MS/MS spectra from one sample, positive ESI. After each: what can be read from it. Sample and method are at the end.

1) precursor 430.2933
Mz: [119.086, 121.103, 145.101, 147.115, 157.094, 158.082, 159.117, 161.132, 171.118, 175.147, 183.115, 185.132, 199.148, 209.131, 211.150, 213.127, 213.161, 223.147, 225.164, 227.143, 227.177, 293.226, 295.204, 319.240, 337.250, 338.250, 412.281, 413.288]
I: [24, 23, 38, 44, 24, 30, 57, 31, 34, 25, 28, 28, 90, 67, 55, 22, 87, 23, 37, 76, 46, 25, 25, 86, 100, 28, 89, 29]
label: ["C9H11+", null, "C11H13+", "C11H15+", null, "C7H12NO3+", "C12H15+", "C12H17+", "C13H15+", "C13H19+", null, "C14H17+", "C15H19+", "C16H17+", null, "C15H17O+", null, "C17H19+", "C17H21+", "C16H19O+", null, "C22H29+ (loss of C4H11NO4)", "C21H27O+ (loss of C5H13NO3)", "C24H31+ (loss of C2H9NO4)", "C24H33O+ (loss of C2H7NO3)", "C23H32NO+ (loss of C3H8O3)", "C26H38NO3+ (loss of H2O)", null]
Identity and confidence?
Composition C26H40NO4+; not identified further. Class: Steroids and steroid derivatives. Confidence 1.00. Observed at 4.6 min.

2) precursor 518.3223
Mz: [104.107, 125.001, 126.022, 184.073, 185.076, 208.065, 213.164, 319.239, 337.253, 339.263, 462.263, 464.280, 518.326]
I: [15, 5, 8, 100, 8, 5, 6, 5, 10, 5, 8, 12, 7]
label: ["C5H14NO+", "C2H6O4P+", null, null, null, null, "C16H21+", null, "C24H33O+ (loss of C2H16NO6P)", "C17H40O4P+ (loss of C9H9NO3)", "C22H41NO7P+ (loss of C4H8)", "C22H43NO7P+ (loss of C4H6)", "C26H49NO7P+ precursor"]
Annotation?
Level 3: LPC 18:3 | C26H48NO7P | [M+H]+. Double-bond position and branching are not determined. Observed at 4.9 min.

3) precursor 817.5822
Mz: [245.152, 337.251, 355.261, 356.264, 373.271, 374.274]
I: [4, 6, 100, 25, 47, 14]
label: ["C16H21O2+", "C24H33O+", "C24H35O2+", null, "C24H37O3+", null]
What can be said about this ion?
Composition C48H81O10+; not identified further. Confidence 1.00. Observed at 5.0 min.
Ranked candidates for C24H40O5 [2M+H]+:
0.30 cholic acid, CC(CCC(=O)O)C1CCC2C3C(O)CC4CC(O)CCC4(C)C3CC(O)C12C
0.70 something else

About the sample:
Source given for the study: animalia
Instrument: maXis
Preparation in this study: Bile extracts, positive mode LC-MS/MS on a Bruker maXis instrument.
Method: positive mode LC-MS/MS, maXis
Material: bile
Data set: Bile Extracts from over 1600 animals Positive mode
